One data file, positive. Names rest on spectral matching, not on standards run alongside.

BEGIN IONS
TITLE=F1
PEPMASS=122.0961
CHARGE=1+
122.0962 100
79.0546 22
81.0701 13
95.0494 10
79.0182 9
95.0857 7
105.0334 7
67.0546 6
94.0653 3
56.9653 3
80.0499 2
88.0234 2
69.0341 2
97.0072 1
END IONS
The ion is C8H12N+. Estimated probability 0.93. RT 2.5 min.

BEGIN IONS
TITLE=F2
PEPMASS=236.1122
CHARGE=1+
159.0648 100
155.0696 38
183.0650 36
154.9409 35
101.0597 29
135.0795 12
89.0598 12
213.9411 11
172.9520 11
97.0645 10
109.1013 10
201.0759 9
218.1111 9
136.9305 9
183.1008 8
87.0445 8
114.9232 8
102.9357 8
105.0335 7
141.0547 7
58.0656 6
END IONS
The ion is C9H18NO6+. Estimated probability 0.96. RT 2.7 min.
Structure candidates for C9H14O6 [M+NH4]+, most likely first: triacetin, CC(=O)OCC(COC(C)=O)OC(C)=O, p=0.19; other, p=0.81

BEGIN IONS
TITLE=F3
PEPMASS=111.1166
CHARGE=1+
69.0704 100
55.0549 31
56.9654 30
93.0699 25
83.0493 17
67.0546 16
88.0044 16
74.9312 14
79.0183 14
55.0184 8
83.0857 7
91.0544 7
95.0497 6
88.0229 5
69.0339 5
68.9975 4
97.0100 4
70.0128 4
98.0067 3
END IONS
The ion is C8H15+. Estimated probability 1.00. RT 2.9 min.

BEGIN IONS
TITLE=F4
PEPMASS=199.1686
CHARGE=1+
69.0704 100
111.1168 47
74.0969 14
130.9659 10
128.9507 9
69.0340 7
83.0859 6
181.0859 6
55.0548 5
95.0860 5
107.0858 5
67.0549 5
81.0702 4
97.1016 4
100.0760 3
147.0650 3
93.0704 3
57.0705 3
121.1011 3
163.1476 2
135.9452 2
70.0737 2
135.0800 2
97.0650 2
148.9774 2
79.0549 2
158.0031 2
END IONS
The ion is C12H23O2+. Estimated probability 1.00. RT 3.0 min.

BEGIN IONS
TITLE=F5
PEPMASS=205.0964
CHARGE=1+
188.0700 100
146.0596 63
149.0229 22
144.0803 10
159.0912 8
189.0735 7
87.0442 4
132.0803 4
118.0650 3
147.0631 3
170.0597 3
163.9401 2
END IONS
[M+H]+, C11H12N2O2, NC(Cc1c[nH]c2ccccc12)C(=O)O, Tryptophan [level 2] The spectrum does not separate it from O=C(O)CNCc1c[nH]c2ccccc12. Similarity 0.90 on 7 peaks. RT 3.1 min.

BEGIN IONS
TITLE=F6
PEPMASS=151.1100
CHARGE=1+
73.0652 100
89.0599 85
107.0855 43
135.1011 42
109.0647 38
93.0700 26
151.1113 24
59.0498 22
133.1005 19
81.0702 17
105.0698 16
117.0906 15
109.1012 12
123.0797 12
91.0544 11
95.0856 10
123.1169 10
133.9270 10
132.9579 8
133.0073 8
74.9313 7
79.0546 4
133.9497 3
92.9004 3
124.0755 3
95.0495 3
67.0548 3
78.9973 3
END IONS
The ion is C10H15O+. Estimated probability 0.92. RT 3.1 min.

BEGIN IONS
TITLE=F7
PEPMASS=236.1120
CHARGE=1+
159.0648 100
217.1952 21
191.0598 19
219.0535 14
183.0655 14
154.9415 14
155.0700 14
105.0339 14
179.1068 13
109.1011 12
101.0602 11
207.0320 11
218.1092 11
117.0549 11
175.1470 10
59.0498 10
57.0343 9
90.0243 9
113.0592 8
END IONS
The ion is C9H18NO6+. Estimated probability 0.98. RT 3.1 min.
Structure candidates for C9H14O6 [M+NH4]+, most likely first: triacetin, CC(=O)OCC(COC(C)=O)OC(C)=O, p=0.39; other, p=0.61

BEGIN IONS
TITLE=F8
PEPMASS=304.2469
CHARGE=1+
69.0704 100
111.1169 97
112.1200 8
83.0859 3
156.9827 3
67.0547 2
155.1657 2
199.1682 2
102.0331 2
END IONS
The ion is C16H34NO4+. Estimated probability 1.00. RT 3.1 min.

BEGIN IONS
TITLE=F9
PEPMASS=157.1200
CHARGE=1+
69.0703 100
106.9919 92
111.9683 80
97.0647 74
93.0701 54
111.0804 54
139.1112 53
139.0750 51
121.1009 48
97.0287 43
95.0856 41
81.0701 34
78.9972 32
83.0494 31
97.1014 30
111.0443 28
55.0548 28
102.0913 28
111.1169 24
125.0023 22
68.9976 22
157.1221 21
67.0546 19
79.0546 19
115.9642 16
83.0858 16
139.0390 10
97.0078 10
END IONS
The ion is C9H17O2+. Estimated probability 0.92. RT 3.1 min.

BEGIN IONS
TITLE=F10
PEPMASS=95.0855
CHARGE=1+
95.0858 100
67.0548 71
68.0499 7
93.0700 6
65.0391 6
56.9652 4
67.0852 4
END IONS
The ion is C7H11+. Estimated probability 0.90. RT 3.2 min.

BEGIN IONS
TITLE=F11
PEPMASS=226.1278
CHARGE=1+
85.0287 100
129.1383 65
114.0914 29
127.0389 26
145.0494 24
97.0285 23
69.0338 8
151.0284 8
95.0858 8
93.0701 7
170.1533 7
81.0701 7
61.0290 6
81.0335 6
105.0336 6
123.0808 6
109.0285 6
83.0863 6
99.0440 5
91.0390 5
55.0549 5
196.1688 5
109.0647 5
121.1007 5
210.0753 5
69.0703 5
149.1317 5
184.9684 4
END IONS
The ion is C8H20NO6+. Class: Organooxygen compounds. Estimated probability 1.00. RT 3.4 min.

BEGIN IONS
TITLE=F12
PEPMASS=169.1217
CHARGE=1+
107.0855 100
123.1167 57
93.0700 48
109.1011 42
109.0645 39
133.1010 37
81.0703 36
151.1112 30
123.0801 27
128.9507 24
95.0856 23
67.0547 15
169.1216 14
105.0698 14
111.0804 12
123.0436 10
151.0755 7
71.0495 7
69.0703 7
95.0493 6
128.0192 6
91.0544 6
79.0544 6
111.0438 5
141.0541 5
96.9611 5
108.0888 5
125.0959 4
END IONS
Likely formula C10H16O2 ([M+H]+, ion C10H17O2+). Estimated probability 0.95. RT 3.5 min.

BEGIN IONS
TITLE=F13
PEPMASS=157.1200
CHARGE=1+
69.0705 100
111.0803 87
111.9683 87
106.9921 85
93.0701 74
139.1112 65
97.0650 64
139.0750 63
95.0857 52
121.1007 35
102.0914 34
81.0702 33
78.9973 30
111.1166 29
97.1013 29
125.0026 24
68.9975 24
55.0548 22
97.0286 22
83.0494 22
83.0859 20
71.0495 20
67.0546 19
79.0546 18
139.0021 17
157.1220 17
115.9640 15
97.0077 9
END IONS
The ion is C9H17O2+. Estimated probability 0.92. RT 3.7 min.

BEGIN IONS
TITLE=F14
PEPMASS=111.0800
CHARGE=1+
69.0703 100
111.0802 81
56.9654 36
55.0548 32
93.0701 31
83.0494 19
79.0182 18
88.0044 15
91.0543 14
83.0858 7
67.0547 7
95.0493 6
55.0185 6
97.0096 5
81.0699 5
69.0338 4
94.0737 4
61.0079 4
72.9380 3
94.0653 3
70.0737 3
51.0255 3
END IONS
The ion is C7H11O+. Estimated probability 0.99. RT 3.9 min.
Structure candidates for C7H10O [M+H]+, most likely first: 4-methylhexa-3,5-dien-2-one, C=CC(C)=CC(C)=O, p=0.05; hepta-3,5-dien-2-one, CC=CC=CC(C)=O, p=0.05; other, p=0.90

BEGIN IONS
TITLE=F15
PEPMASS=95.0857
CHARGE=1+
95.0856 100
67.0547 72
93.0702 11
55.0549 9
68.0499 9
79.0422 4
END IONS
The ion is C7H11+. Estimated probability 0.99. RT 4.1 min.

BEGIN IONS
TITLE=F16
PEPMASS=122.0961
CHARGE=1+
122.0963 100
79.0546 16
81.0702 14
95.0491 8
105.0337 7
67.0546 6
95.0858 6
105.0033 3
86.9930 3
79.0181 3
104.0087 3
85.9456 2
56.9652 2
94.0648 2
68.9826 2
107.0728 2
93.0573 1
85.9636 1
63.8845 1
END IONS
The ion is C8H12N+. Estimated probability 0.93. RT 4.4 min.

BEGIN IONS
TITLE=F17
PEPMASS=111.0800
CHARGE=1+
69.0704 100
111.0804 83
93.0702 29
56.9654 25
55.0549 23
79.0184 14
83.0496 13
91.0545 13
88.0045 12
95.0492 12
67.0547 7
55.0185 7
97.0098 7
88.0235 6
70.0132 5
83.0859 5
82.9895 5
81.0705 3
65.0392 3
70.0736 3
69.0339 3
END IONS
The ion is C7H11O+. Estimated probability 0.99. RT 5.0 min.

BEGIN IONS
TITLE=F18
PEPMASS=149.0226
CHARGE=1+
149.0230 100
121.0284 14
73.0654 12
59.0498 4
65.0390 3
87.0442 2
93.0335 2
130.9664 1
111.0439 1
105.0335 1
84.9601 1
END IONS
The ion is C8H5O3+. Estimated probability 1.00. RT 5.0 min.

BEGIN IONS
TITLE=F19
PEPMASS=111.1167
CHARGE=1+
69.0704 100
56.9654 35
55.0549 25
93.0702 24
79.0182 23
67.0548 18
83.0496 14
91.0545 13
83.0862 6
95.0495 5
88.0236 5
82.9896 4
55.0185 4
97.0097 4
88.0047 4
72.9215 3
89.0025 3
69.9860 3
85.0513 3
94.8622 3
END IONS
The ion is C8H15+. Estimated probability 1.00. RT 5.0 min.

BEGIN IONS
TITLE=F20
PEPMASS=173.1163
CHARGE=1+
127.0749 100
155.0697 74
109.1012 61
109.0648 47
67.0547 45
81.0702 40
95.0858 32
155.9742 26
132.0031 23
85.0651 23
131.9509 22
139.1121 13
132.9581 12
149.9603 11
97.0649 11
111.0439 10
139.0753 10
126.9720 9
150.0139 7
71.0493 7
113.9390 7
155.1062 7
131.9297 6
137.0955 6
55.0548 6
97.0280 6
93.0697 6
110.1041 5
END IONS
Likely formula C9H16O3 ([M+H]+, ion C9H17O3+). Estimated probability 0.93. RT 5.1 min.

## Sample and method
Listed for the study as a whole: Bacteria, Fungi
MS platform: Q Exactive Plus
Preparation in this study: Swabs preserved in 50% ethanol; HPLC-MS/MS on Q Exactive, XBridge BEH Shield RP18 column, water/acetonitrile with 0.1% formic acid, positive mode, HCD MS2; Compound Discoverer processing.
Material: building material coupon swab
Setting: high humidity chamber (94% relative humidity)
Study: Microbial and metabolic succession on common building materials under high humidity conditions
